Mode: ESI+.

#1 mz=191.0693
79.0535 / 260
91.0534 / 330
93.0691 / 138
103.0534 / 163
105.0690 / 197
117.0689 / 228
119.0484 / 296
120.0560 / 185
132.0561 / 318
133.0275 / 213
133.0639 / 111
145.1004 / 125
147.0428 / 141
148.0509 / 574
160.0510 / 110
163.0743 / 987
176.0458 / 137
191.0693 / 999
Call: The ion is C11H11O3+. RT 12.1 min.
Fragment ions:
191.0693 C11H11O3+ precursor
176.0458 C10H8O3+•
163.0743 C10H11O2+ (loss of CO)
160.0510 C10H8O2+•
148.0509 C9H8O2+•
147.0428 C9H7O2+ (loss of C2H4O)
133.0639 C9H9O+ (loss of C2H2O2)
133.0275 C8H5O2+ (loss of C3H6O)
132.0561 C9H8O+•
120.0560 C8H8O+•
119.0484 C8H7O+ (loss of C3H4O2)
117.0689 C9H9+ (loss of C2H2O3)
105.0690 C8H9+ (loss of C3H2O3)
103.0534 C8H7+ (loss of C3H4O3)
93.0691 C7H9+ (loss of C4H2O3)
91.0534 C7H7+
79.0535 C6H7+

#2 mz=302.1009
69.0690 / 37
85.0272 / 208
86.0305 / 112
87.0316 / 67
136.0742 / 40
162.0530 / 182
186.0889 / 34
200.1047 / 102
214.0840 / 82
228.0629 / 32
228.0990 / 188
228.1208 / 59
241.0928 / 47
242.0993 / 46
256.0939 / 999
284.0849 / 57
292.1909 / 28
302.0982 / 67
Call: The ion is C16H16NO5+. RT 12.2 min.
Fragment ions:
302.0982 C16H16NO5+ precursor
256.0939 C15H14NO3+ (loss of CH2O2)
214.0840 C13H12NO2+ (loss of C3H4O3)
200.1047 C13H14NO+
162.0530 C9H8NO2+
136.0742 C8H10NO+
85.0272 C4H5O2+

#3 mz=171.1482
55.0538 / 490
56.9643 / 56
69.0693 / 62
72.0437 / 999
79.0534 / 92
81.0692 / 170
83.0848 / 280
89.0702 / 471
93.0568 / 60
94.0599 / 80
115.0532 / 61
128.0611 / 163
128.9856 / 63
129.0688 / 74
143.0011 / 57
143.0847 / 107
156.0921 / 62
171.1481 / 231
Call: C9H19N2O+; most likely C9H18N2O as [M+H]+. No structure assigned. RT 12.2 min.
Fragment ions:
171.1481 C9H19N2O+ precursor
89.0702 C3H9N2O+ (loss of C6H10)
83.0848 C6H11+ (loss of C3H8N2O)
81.0692 C6H9+ (loss of C3H10N2O)
79.0534 C6H7+ (loss of C3H12N2O)
72.0437 C3H6NO+ (loss of C6H13N)
69.0693 C5H9+
55.0538 C4H7+
Ranked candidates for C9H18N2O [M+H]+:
3-Cyclohexyl-1,1-dimethylurea, CN(C)C(=O)NC1CCCCC1, p=0.38
not listed, p=0.62

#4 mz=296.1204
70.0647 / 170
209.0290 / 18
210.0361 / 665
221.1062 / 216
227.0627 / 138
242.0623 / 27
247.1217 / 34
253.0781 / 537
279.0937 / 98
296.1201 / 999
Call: Level 2: C17H17N3S | [M+H]+ | c1ccc2c(c1)N=C(N1CCNCC1)c1ccccc1S2. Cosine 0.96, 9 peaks. RT 12.2 min.
Fragment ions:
296.1201 C17H18N3S+ precursor
279.0937 C17H15N2S+ (loss of NH3)
253.0781 C15H13N2S+ (loss of C2H5N)
247.1217 C17H15N2+ (loss of H3NS)
227.0627 C13H11N2S+ (loss of C4H7N)
221.1062 C15H13N2+ (loss of C2H5NS)
210.0361 C13H8NS+ from *C1=Nc2ccccc2Sc2ccccc21
70.0647 C4H8N+

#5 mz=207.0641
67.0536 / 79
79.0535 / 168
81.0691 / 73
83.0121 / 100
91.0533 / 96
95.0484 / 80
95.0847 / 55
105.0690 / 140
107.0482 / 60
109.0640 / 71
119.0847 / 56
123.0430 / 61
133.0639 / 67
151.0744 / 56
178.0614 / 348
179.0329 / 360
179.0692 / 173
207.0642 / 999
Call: The ion is C11H11O4+. RT 12.2 min.
Fragment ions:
207.0642 C11H11O4+ precursor
179.0692 C10H11O3+ (loss of CO)
179.0329 C9H7O4+ (loss of C2H4)
178.0614 C10H10O3+•
151.0744 C9H11O2+ (loss of C2O2)
133.0639 C9H9O+ (loss of C2H2O3)
123.0430 C7H7O2+ (loss of C4H4O2)
119.0847 C9H11+ (loss of C2O4)
109.0640 C7H9O+ (loss of C4H2O3)
107.0482 C7H7O+
105.0690 C8H9+
95.0484 C6H7O+
91.0533 C7H7+
83.0121 C4H3O2+
79.0535 C6H7+
67.0536 C5H7+

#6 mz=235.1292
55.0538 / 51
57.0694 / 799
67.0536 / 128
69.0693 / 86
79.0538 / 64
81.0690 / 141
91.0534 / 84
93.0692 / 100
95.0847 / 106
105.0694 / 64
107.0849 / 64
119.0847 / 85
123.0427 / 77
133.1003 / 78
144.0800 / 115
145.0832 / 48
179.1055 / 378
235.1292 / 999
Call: The ion is C12H20NaO3+. RT 12.2 min.
Fragment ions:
235.1292 C12H20NaO3+ precursor
179.1055 C11H15O2+ (loss of CH5NaO)
133.1003 C10H13+
123.0427 C7H7O2+
119.0847 C9H11+
107.0849 C8H11+
105.0694 C8H9+
95.0847 C7H11+
93.0692 C7H9+
91.0534 C7H7+
81.0690 C6H9+
79.0538 C6H7+
69.0693 C5H9+
67.0536 C5H7+
57.0694 C4H9+
55.0538 C4H7+
Ranked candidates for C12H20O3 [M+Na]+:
Dihydrojasmonic Acid, CCCCCC1C(=O)CCC1CC(=O)O, p=0.28
not listed, p=0.72

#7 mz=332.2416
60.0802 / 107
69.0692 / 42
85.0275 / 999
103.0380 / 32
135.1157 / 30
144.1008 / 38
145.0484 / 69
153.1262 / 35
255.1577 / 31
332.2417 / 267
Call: Lipid: CAR 10:0;O (C17H33NO5, [M+H]+). RT 12.3 min.
Fragment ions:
332.2417 C17H34NO5+ precursor
145.0484 C6H9O4+
85.0275 C4H5O2+
69.0692 C5H9+
60.0802 C3H10N+

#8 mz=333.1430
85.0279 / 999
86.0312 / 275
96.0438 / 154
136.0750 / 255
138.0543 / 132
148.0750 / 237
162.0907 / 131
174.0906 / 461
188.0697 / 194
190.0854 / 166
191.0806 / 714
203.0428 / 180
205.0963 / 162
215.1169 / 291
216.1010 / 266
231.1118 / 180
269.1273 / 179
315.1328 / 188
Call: C17H21N2O5+; most likely C17H20N2O5 as [M+H]+. No structure assigned. RT 12.3 min.
Fragment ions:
269.1273 C16H17N2O2+ (loss of CH2O2 + H2O)
231.1118 C13H15N2O2+
216.1010 C13H14NO2+
215.1169 C13H15N2O+
205.0963 C11H13N2O2+
203.0428 C10H7N2O3+
191.0806 C10H11N2O2+
190.0854 C11H12NO2+
188.0697 C11H10NO2+
174.0906 C11H12NO+
162.0907 C10H12NO+
148.0750 C9H10NO+
138.0543 C7H8NO2+
136.0750 C8H10NO+
96.0438 C5H6NO+
85.0279 C4H5O2+

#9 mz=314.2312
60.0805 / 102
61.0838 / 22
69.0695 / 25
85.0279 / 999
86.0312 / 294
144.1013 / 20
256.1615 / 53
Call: Level 3: CAR 10:1 | C17H31NO4 | [M+H]+. RT 12.3 min.
Fragment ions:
85.0279 C4H5O2+
60.0805 C3H10N+

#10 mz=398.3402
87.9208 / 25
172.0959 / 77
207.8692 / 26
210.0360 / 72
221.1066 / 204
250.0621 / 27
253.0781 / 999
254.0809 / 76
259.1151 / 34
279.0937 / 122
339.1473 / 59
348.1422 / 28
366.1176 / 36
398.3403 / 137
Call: Not annotated. RT 12.3 min.

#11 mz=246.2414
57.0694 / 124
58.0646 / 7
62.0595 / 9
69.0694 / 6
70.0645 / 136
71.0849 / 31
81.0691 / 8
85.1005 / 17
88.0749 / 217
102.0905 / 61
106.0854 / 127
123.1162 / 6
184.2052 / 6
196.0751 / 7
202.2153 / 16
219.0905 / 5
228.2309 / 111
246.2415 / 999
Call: The ion is C14H32NO2+. RT 12.3 min.
Fragment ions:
246.2415 C14H32NO2+ precursor
228.2309 C14H30NO+ (loss of H2O)
202.2153 C12H28NO+ (loss of C2H4O)
85.1005 C6H13+
71.0849 C5H11+
57.0694 C4H9+

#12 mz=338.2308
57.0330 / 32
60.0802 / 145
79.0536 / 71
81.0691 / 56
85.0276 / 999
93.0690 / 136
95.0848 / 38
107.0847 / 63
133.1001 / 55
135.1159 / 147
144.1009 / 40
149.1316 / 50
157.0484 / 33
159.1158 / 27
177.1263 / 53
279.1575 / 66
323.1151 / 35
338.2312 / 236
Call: Fragments are those of a acylcarnitine. Mass fits CAR 12:3, C19H31NO4, as [M+H]+. RT 12.3 min.
Fragment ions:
338.2312 C19H32NO4+ precursor
279.1575 C16H23O4+ (loss of C3H9N)
177.1263 C12H17O+
149.1316 C11H17+
144.1009 C7H14NO2+
135.1159 C10H15+
133.1001 C10H13+
107.0847 C8H11+
93.0690 C7H9+
85.0276 C4H5O2+
81.0691 C6H9+
79.0536 C6H7+
60.0802 C3H10N+

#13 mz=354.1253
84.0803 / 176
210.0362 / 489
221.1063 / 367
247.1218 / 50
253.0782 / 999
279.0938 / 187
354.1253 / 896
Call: C19H20N3O2S+; most likely C19H19N3O2S as [M+H]+. No structure assigned. RT 12.3 min.
Fragment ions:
354.1253 C19H20N3O2S+ precursor
279.0938 C17H15N2S+ (loss of C2H5NO2)
253.0782 C15H13N2S+
247.1218 C17H15N2+
221.1063 C15H13N2+
210.0362 C13H8NS+
84.0803 C5H10N+
Ranked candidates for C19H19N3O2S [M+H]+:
O=C(O)CN1CCN(C2=Nc3ccccc3Sc3ccccc32)CC1 (in silico), p=0.20
not listed, p=0.80

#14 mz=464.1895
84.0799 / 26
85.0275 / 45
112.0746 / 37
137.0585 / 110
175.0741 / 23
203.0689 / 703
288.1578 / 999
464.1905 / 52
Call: The ion is C23H30NO9+. RT 12.3 min.
Fragment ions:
464.1905 C23H30NO9+ precursor
288.1578 C17H22NO3+
203.0689 C12H11O3+
137.0585 C8H9O2+
85.0275 C4H5O2+

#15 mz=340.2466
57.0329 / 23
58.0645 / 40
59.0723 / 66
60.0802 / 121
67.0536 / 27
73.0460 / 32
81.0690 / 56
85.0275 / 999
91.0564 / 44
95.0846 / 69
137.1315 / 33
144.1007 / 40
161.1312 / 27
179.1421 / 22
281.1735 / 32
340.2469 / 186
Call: Level 3: CAR 12:2 | C19H33NO4 | [M+H]+. RT 12.3 min.
Fragment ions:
340.2469 C19H34NO4+ precursor
144.1007 C7H14NO2+
95.0846 C7H11+
85.0275 C4H5O2+
81.0690 C6H9+
60.0802 C3H10N+

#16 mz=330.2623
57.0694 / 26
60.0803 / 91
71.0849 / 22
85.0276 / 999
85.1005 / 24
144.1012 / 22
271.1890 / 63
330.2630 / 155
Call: Fragments are those of a acylcarnitine. Mass fits CAR 11:0, C18H35NO4, as [M+H]+. RT 12.4 min.
Fragment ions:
330.2630 C18H36NO4+ precursor
271.1890 C15H27O4+ (loss of C3H9N)
85.0276 C4H5O2+
60.0803 C3H10N+

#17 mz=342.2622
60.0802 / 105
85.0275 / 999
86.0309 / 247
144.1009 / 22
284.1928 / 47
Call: Level 3: CAR 12:1 | C19H35NO4 | [M+H]+. RT 12.4 min.
Fragment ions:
85.0275 C4H5O2+
60.0802 C3H10N+

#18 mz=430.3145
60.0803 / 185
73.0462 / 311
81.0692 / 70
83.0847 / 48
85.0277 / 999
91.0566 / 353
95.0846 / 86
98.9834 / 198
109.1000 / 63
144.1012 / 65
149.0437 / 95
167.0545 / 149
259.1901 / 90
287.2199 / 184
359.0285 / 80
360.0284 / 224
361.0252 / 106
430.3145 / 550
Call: [M+H]+ of CAR 16:1;O2, C23H43NO6 (rule-based lipid annotation). RT 12.4 min.
Fragment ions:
430.3145 C23H44NO6+ precursor
287.2199 C16H31O4+
167.0545 C5H11O6+
149.0437 C5H9O5+
144.1012 C7H14NO2+
109.1000 C8H13+
95.0846 C7H11+
85.0277 C4H5O2+
83.0847 C6H11+
81.0692 C6H9+
60.0803 C3H10N+

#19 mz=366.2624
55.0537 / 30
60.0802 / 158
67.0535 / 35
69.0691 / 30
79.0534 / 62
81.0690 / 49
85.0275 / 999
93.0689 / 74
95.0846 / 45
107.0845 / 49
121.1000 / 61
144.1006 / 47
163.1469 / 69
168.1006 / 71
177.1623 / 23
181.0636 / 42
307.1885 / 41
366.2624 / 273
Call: Level 3: CAR 14:3 | C21H35NO4 | [M+H]+. RT 12.4 min.
Fragment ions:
366.2624 C21H36NO4+ precursor
307.1885 C18H27O4+ (loss of C3H9N)
181.0636 C13H9O+
168.1006 C9H14NO2+
163.1469 C12H19+
144.1006 C7H14NO2+
121.1000 C9H13+
107.0845 C8H11+
95.0846 C7H11+
93.0689 C7H9+
85.0275 C4H5O2+
81.0690 C6H9+
79.0534 C6H7+
60.0802 C3H10N+

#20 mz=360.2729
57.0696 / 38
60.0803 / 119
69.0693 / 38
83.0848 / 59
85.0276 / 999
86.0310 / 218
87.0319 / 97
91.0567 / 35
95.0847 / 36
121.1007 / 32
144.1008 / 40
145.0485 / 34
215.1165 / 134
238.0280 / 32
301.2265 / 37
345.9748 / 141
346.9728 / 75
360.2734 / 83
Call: CAR 12:0;O, C19H37NO5, [M+H]+; acylcarnitine by its class-specific fragments. RT 12.4 min.
Fragment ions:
360.2734 C19H38NO5+ precursor
85.0276 C4H5O2+
83.0848 C6H11+
60.0803 C3H10N+

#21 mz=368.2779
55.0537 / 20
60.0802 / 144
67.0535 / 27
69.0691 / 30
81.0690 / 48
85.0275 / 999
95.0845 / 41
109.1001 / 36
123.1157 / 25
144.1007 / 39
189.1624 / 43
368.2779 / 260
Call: [M+H]+ of CAR 14:2, C21H37NO4 (rule-based lipid annotation). RT 12.4 min.
Fragment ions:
368.2779 C21H38NO4+ precursor
189.1624 C14H21+
95.0845 C7H11+
85.0275 C4H5O2+
81.0690 C6H9+
60.0802 C3H10N+

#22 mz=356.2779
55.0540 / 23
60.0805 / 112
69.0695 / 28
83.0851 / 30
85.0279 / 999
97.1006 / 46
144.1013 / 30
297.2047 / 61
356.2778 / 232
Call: Fragments are those of a acylcarnitine. Mass fits CAR 13:1, C20H37NO4, as [M+H]+. RT 12.4 min.
Fragment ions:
356.2778 C20H38NO4+ precursor
297.2047 C17H29O4+ (loss of C3H9N)
97.1006 C7H13+
85.0279 C4H5O2+
60.0805 C3H10N+

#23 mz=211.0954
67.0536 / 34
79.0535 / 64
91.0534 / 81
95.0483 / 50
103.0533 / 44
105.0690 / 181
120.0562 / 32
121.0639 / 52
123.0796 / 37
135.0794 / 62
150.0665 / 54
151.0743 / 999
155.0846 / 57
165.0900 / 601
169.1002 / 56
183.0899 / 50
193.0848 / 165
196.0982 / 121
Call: C11H15O4+; most likely C11H14O4 as [M+H]+. No structure assigned. RT 12.4 min.
Fragment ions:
193.0848 C11H13O3+ (loss of H2O)
165.0900 C10H13O2+ (loss of CH2O2)
151.0743 C9H11O2+ (loss of C2H4O2)
135.0794 C9H11O+ (loss of C2H4O3)
121.0639 C8H9O+ (loss of C3H6O3)
105.0690 C8H9+
103.0533 C8H7+
95.0483 C6H7O+
91.0534 C7H7+
79.0535 C6H7+
Ranked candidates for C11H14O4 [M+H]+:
3-(3,5-dimethoxyphenyl)propanoic acid, COc1cc(CCC(=O)O)cc(OC)c1, p=0.38
not listed, p=0.62

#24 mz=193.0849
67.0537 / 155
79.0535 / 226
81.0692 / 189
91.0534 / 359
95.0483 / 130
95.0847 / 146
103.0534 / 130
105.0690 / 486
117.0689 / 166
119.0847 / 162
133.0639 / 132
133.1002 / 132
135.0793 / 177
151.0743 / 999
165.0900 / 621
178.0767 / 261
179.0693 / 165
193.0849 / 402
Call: The ion is C11H13O3+. Co-elutes with scan 23, which gives this ion as a fragment: possibly formed in the source. RT 12.4 min.
Fragment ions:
193.0849 C11H13O3+ precursor
179.0693 C10H11O3+ (loss of CH2)
165.0900 C10H13O2+ (loss of CO)
151.0743 C9H11O2+ (loss of C2H2O)
135.0793 C9H11O+ (loss of C2H2O2)
133.0639 C9H9O+ (loss of C2H4O2)
119.0847 C9H11+ (loss of C2H2O3)
117.0689 C9H9+ (loss of C2H4O3)
105.0690 C8H9+ (loss of C3H4O3)
103.0534 C8H7+ (loss of C3H6O3)
95.0847 C7H11+ (loss of C4H2O3)
95.0483 C6H7O+ (loss of C5H6O2)
91.0534 C7H7+
81.0692 C6H9+
79.0535 C6H7+
67.0537 C5H7+

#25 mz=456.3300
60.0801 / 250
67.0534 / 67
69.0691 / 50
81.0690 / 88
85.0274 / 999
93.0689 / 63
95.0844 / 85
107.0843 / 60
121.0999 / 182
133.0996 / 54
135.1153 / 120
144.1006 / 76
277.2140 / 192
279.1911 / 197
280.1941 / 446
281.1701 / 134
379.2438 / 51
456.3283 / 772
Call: Lipid: CAR 18:2;O2 (C25H45NO6, [M+H]+). RT 12.4 min.
Fragment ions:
456.3283 C25H46NO6+ precursor
379.2438 C22H35O5+ (loss of C3H11NO)
277.2140 C18H29O2+
144.1006 C7H14NO2+
135.1153 C10H15+
133.0996 C10H13+
121.0999 C9H13+
107.0843 C8H11+
95.0844 C7H11+
93.0689 C7H9+
85.0274 C4H5O2+
81.0690 C6H9+
69.0691 C5H9+
67.0534 C5H7+
60.0801 C3H10N+

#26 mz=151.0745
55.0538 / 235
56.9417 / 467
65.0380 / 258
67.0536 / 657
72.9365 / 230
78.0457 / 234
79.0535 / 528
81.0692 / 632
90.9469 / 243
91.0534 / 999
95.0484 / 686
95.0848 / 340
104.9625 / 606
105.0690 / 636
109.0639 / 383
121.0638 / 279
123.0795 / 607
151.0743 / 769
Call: The ion is C9H11O2+. Co-elutes with scan 23, which gives this ion as a fragment: possibly formed in the source. RT 12.4 min.
Fragment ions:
151.0743 C9H11O2+ precursor
123.0795 C8H11O+ (loss of CO)
121.0638 C8H9O+ (loss of CH2O)
109.0639 C7H9O+ (loss of C2H2O)
105.0690 C8H9+ (loss of CH2O2)
95.0848 C7H11+ (loss of C2O2)
95.0484 C6H7O+ (loss of C3H4O)
91.0534 C7H7+ (loss of C2H4O2)
81.0692 C6H9+ (loss of C3H2O2)
79.0535 C6H7+ (loss of C3H4O2)
78.0457 C6H6+•
67.0536 C5H7+ (loss of C4H4O2)
65.0380 C5H5+ (loss of C4H6O2)
55.0538 C4H7+ (loss of C5H4O2)

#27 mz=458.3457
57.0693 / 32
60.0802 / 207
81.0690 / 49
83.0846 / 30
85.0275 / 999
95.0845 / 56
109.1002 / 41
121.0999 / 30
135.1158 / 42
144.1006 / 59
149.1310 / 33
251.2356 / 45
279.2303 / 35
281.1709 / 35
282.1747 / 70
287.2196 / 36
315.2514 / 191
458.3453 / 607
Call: Fragments are those of a acylcarnitine. Mass fits CAR 18:1;O2, C25H47NO6, as [M+H]+. RT 12.4 min.
Fragment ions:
458.3453 C25H48NO6+ precursor
315.2514 C18H35O4+
251.2356 C17H31O+
144.1006 C7H14NO2+
135.1158 C10H15+
109.1002 C8H13+
95.0845 C7H11+
85.0275 C4H5O2+
81.0690 C6H9+
60.0802 C3H10N+

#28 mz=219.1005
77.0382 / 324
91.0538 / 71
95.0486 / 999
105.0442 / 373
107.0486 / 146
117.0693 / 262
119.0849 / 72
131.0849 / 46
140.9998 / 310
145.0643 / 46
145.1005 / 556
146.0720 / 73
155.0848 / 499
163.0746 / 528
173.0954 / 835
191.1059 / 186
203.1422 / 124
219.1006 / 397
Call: The ion is C13H15O3+. RT 12.4 min.
Fragment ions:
219.1006 C13H15O3+ precursor
191.1059 C12H15O2+ (loss of CO)
173.0954 C12H13O+ (loss of CH2O2)
163.0746 C10H11O2+ (loss of C3H4O)
155.0848 C12H11+ (loss of CH2O2 + H2O)
145.1005 C11H13+ (loss of C2H2O3)
145.0643 C10H9O+ (loss of C3H6O2)
131.0849 C10H11+ (loss of C3H4O3)
119.0849 C9H11+
117.0693 C9H9+
107.0486 C7H7O+
95.0486 C6H7O+
91.0538 C7H7+
77.0382 C6H5+

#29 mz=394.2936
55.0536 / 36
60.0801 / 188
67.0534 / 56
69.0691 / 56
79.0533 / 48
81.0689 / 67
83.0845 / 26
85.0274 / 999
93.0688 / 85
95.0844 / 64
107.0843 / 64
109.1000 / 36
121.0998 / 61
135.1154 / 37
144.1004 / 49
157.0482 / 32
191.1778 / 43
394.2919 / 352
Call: acylcarnitine; CAR 16:3; C23H39NO4; [M+H]+. The chain is known only by its carbons and double bonds. RT 12.4 min.
Fragment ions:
394.2919 C23H40NO4+ precursor
191.1778 C14H23+
144.1004 C7H14NO2+
121.0998 C9H13+
107.0843 C8H11+
95.0844 C7H11+
93.0688 C7H9+
85.0274 C4H5O2+
81.0689 C6H9+
79.0533 C6H7+
69.0691 C5H9+
67.0534 C5H7+
60.0801 C3H10N+

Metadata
Organism: Homo sapiens
Mass spectrometer: Orbitrap Fusion Lumos
This injection: method: C18 HSS T3, positive mode; extract: cold ethanol protein precipitation; material: plasma (NIST SRM 1950)
Project: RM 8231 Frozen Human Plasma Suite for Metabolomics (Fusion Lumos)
